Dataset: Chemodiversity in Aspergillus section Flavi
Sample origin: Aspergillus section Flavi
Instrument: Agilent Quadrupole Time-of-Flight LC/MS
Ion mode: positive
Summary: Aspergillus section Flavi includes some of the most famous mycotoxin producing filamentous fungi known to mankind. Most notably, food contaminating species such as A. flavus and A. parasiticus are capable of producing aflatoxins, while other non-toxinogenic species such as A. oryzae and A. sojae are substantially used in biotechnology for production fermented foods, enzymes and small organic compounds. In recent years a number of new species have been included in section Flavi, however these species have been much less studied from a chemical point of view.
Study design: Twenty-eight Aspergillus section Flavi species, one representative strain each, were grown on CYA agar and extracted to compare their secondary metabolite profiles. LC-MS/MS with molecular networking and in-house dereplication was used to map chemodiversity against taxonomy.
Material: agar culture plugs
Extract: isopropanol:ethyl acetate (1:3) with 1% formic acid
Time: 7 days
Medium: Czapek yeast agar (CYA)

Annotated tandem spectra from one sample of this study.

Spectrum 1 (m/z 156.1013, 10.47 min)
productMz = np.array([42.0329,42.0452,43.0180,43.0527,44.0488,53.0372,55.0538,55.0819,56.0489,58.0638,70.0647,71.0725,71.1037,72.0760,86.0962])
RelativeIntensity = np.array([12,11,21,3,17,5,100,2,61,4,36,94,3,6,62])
annotation = ["C2H4N+","","C2H3O+","","C2H6N+","","C4H7+","","C3H6N+","","C4H8N+","","","","C5H12N+"]
Interpretation: Composition C8H14NO2+; not identified further.
Chance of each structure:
  2-[acetyl(methyl)amino]-3-methylbutanoic acid, CC(=O)N(C)C(C(=O)O)C(C)C as [M+H-H2O]+: 0.30
  3-methyl-2-methylidene-4-propan-2-yl-1,3-oxazolidin-5-one, C=C1OC(=O)C(C(C)C)N1C as [M+H]+: 0.03
  none of these: 0.67

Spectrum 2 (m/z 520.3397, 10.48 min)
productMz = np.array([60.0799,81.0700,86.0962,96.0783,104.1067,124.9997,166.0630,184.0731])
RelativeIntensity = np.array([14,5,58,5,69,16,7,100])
annotation = ["C3H10N+","C6H9+","C5H12N+","","C5H14NO+","C2H6O4P+","C5H13NO3P+","C5H15NO4P+"]
Interpretation: Level 3: LPC 18:2 | C26H50NO7P | [M+H]+.

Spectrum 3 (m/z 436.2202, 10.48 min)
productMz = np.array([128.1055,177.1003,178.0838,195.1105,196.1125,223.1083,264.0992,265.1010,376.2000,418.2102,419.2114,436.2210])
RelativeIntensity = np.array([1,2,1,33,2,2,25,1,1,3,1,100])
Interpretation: Not annotated.

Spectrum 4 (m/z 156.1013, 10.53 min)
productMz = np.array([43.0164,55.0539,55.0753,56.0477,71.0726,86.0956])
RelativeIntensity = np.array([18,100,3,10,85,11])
annotation = ["","C4H7+","","","","C5H12N+"]
Interpretation: Composition C8H14NO2+; not identified further.
Chance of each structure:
  2-[acetyl(methyl)amino]-3-methylbutanoic acid, CC(=O)N(C)C(C(=O)O)C(C)C as [M+H-H2O]+: 0.30
  3-methyl-2-methylidene-4-propan-2-yl-1,3-oxazolidin-5-one, C=C1OC(=O)C(C(C)C)N1C as [M+H]+: 0.03
  none of these: 0.67

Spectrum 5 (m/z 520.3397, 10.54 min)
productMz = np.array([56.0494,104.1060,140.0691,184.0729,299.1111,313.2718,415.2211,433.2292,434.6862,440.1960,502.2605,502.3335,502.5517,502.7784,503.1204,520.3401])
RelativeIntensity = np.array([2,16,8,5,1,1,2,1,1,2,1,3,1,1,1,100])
annotation = ["C3H6N+","C5H14NO+","","C5H15NO4P+","","C19H37O3+","","","","","","","","","","C26H51NO7P+ (precursor)"]
Interpretation: [M+H]+ of LPC 18:2, C26H50NO7P (rule-based lipid annotation).

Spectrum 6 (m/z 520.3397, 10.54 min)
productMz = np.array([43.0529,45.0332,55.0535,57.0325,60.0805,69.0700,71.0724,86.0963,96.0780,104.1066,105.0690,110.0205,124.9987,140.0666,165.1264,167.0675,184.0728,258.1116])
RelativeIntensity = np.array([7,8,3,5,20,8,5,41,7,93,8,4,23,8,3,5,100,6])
annotation = ["","C2H5O+","","C3H5O+","C3H10N+","C5H9+","","C5H12N+","","C5H14NO+","C8H9+","","C2H6O4P+","","","","C5H15NO4P+","C15H16NO3+"]
Interpretation: [M+H]+ of LPC 18:2, C26H50NO7P (rule-based lipid annotation).

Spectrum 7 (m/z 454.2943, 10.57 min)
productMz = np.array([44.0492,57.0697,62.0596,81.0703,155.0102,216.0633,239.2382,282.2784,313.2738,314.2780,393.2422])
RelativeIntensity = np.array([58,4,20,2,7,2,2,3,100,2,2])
annotation = ["C2H6N+","C4H9+","C2H8NO+","","C3H8O5P+","","","","C19H37O3+","",""]
Interpretation: lysophosphatidylethanolamine; LPE 16:0; C21H44NO7P; [M+H]+.

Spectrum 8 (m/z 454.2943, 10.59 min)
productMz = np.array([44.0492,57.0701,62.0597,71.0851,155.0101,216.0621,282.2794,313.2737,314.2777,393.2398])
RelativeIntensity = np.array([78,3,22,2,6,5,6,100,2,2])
annotation = ["C2H6N+","","C2H8NO+","","C3H8O5P+","C5H15NO6P+","C18H36NO+","C19H37O3+","",""]
Interpretation: Level 3: LPE 16:0 | C21H44NO7P | [M+H]+.

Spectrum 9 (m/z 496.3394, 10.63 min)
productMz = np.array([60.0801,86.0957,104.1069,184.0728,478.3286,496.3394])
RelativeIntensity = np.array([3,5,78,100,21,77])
annotation = ["","C5H12N+","C5H14NO+","C5H15NO4P+","C24H49NO6P+","C24H51NO7P+ (precursor)"]
Interpretation: lysophosphatidylcholine; LPC 16:0; C24H50NO7P; [M+H]+.

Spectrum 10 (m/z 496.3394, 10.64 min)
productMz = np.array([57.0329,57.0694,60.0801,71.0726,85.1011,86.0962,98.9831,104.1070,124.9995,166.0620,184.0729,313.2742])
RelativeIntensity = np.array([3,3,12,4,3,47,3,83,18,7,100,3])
annotation = ["","","C3H10N+","","","C5H12N+","","C5H14NO+","C2H6O4P+","C5H13NO3P+","C5H15NO4P+",""]
Interpretation: Fragments are those of a lysophosphatidylcholine. Mass fits LPC 16:0, C24H50NO7P, as [M+H]+.

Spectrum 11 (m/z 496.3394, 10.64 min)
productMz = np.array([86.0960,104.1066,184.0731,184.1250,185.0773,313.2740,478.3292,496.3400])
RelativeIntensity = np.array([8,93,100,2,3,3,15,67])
annotation = ["C5H12N+","C5H14NO+","C5H15NO4P+","","","","C24H49NO6P+","C24H51NO7P+ (precursor)"]
Interpretation: LPC 16:0, C24H50NO7P, [M+H]+; lysophosphatidylcholine by its class-specific fragments.

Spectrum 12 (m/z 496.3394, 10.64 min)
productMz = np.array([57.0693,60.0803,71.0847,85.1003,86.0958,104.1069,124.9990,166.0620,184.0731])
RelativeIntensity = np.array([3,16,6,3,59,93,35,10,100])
annotation = ["","C3H10N+","C5H11+","","C5H12N+","C5H14NO+","C2H6O4P+","C5H13NO3P+","C5H15NO4P+"]
Interpretation: lysophosphatidylcholine; LPC 16:0; C24H50NO7P; [M+H]+.

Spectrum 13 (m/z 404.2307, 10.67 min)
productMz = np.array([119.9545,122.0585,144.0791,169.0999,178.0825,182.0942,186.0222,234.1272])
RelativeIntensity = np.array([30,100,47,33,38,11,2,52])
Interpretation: No annotation.

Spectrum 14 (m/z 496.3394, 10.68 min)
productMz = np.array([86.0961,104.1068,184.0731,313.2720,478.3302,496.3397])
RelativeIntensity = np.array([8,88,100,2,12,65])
annotation = ["C5H12N+","C5H14NO+","C5H15NO4P+","","","C24H51NO7P+ (precursor)"]
Interpretation: lysophosphatidylcholine; LPC 16:0; C24H50NO7P; [M+H]+. The spectrum gives chain length, not branching or attachment site.

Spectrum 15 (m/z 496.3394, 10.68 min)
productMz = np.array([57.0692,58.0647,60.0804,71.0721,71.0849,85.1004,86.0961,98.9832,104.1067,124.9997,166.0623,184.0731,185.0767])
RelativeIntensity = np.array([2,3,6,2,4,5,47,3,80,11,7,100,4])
annotation = ["","","C3H10N+","","C5H11+","C6H13+","C5H12N+","","C5H14NO+","C2H6O4P+","C5H13NO3P+","C5H15NO4P+",""]
Interpretation: Level 3: LPC 16:0 | C24H50NO7P | [M+H]+. Branching and the place of the chain on the backbone are not determined.

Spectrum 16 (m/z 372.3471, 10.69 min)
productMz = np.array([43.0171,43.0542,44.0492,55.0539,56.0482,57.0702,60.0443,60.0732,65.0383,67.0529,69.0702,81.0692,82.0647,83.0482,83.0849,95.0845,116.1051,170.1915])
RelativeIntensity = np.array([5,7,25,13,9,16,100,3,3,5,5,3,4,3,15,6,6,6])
annotation = ["C2H3O+","C3H7+","C2H6N+","C4H7+","","C4H9+","C2H6NO+","","","","C5H9+","","","","C6H11+","C7H11+","",""]
Interpretation: Likely formula C22H45NO3 ([M+H]+, ion C22H46NO3+).

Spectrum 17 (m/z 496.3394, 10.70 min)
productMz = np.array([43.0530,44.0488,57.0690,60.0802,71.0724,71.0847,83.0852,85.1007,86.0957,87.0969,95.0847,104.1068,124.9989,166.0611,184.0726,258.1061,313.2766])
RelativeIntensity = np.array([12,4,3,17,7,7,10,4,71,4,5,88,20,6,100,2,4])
annotation = ["","","","C3H10N+","","C5H11+","C6H11+","C6H13+","C5H12N+","","C7H11+","C5H14NO+","C2H6O4P+","","C5H15NO4P+","",""]
Interpretation: Level 3: LPC 16:0 | C24H50NO7P | [M+H]+.

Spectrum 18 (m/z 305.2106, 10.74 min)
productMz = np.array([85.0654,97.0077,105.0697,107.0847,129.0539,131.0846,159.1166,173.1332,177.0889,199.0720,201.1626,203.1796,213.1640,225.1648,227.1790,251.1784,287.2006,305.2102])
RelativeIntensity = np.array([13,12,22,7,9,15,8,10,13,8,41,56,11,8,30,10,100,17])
annotation = ["C5H9O+","","C8H9+","C8H11+","C6H9O3+","C10H11+","C12H15+","","","","C15H21+","C15H23+","C16H21+","","C17H23+","C19H23+","C19H27O2+","C19H29O3+ (precursor)"]
Interpretation: Composition C19H29O3+; not identified further.

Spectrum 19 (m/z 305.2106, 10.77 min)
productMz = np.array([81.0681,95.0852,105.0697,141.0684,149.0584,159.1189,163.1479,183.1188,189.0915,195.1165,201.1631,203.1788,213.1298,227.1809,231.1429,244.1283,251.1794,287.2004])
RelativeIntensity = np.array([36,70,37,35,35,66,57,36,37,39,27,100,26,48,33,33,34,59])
annotation = ["","C7H11+","C8H9+","","C9H9O2+","","C12H19+","","C12H13O2+","","C15H21+","C15H23+","","","","","C19H23+","C19H27O2+"]
Interpretation: Composition C19H29O3+; not identified further.
Chance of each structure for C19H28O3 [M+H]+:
  11-Ketoandrosterone, CC12CC(=O)C3C(CCC4CC(O)CCC43C)C1CCC2=O: 0.25
  CC12CCC3C(CCC4C(=O)C(O)CCC43C)C1CCC2=O: 0.07
  3-Hydroxyandrostane-6,17-dione, CC12CCC3C(CC(=O)C4CC(O)CCC43C)C1CCC2=O: 0.06
  3beta-Hydroxy-5alpha-androstane-7,17-dione, CC12CCC3C(C(=O)CC4CC(O)CCC43C)C1CCC2=O: 0.04
  none of these: 0.58

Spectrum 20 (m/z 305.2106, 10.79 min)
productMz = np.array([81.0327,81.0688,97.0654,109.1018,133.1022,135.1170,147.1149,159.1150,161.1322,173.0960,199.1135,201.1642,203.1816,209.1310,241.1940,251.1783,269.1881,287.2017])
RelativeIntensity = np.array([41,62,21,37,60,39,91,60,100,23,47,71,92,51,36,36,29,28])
annotation = ["C5H5O+","C6H9+","C6H9O+","C8H13+","","C10H15+","","","C12H17+","C12H13O+","","C15H21+","","C16H17+","C18H25+","C19H23+","",""]
Interpretation: Composition C19H29O3+; not identified further.
Chance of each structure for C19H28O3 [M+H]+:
  11-Ketoandrosterone, CC12CC(=O)C3C(CCC4CC(O)CCC43C)C1CCC2=O: 0.25
  CC1=CC(O)CC(C)=CC(O)C(=O)C=CC2C(CC1)C2(C)C: 0.05
  11-Ketodihydrotestosterone, CC12CC(=O)C3C(CCC4CC(=O)CCC43C)C1CCC2O: 0.04
  none of these: 0.66

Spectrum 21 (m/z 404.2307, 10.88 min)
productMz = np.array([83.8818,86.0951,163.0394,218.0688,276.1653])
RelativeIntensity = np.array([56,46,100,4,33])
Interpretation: No annotation.

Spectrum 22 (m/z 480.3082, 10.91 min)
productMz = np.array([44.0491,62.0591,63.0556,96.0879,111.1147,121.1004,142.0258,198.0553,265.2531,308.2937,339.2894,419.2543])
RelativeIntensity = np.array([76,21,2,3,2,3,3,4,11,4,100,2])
annotation = ["C2H6N+","C2H8NO+","","","","","","","","C20H38NO+","C21H39O3+",""]
Interpretation: Fragments are those of a lysophosphatidylethanolamine. Mass fits LPE 18:1, C23H46NO7P, as [M+H]+. The chain is known only by its carbons and double bonds.

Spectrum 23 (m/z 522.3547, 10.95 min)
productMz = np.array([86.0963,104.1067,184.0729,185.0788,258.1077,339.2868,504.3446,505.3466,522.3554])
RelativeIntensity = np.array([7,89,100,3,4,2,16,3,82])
annotation = ["C5H12N+","C5H14NO+","C5H15NO4P+","","","","C26H51NO6P+","","C26H53NO7P+ (precursor)"]
Interpretation: LPC 18:1, C26H52NO7P, [M+H]+; lysophosphatidylcholine by its class-specific fragments.

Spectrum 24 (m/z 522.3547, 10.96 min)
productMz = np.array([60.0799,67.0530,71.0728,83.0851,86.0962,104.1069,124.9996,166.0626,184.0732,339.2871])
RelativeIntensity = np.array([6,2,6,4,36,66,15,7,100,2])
annotation = ["C3H10N+","","","","C5H12N+","C5H14NO+","C2H6O4P+","C5H13NO3P+","C5H15NO4P+",""]
Interpretation: [M+H]+ of LPC 18:1, C26H52NO7P (rule-based lipid annotation).

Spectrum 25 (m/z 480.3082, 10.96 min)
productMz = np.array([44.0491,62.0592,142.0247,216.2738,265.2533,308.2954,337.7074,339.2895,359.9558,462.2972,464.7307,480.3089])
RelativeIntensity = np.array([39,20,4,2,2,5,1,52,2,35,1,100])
annotation = ["C2H6N+","C2H8NO+","","","","","","C21H39O3+","","C23H45NO6P+","","C23H47NO7P+ (precursor)"]
Interpretation: LPE 18:1, C23H46NO7P, [M+H]+; lysophosphatidylethanolamine by its class-specific fragments.

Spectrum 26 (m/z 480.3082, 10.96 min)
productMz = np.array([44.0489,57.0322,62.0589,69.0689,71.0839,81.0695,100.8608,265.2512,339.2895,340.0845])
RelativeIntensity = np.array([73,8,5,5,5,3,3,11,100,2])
annotation = ["C2H6N+","","","C5H9+","","","","C18H33O+","C21H39O3+",""]
Interpretation: Fragments are those of a lysophosphatidylethanolamine. Mass fits LPE 18:1, C23H46NO7P, as [M+H]+. The chain is known only by its carbons and double bonds.

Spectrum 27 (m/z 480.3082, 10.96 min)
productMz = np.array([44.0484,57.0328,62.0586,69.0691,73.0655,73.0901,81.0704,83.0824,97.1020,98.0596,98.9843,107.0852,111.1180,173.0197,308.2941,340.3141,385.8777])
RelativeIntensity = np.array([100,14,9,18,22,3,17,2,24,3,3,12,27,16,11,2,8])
annotation = ["C2H6N+","C3H5O+","","C5H9+","C4H9O+","","C6H9+","","","","","C8H11+","","C3H10O6P+","C20H38NO+","",""]
Interpretation: Likely formula C23H46NO7P ([M+H]+, ion C23H47NO7P+).

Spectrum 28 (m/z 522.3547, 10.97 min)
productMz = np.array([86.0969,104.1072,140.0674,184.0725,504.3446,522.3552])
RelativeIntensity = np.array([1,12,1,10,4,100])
annotation = ["C5H12N+","C5H14NO+","","C5H15NO4P+","C26H51NO6P+","C26H53NO7P+ (precursor)"]
Interpretation: Fragments are those of a lysophosphatidylcholine. Mass fits LPC 18:1, C26H52NO7P, as [M+H]+.

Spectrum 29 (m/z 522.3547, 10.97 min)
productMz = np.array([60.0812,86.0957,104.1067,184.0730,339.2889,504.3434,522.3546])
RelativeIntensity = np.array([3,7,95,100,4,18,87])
annotation = ["","C5H12N+","C5H14NO+","C5H15NO4P+","C21H39O3+","C26H51NO6P+","C26H53NO7P+ (precursor)"]
Interpretation: Level 3: LPC 18:1 | C26H52NO7P | [M+H]+. Double-bond position and branching are not determined.
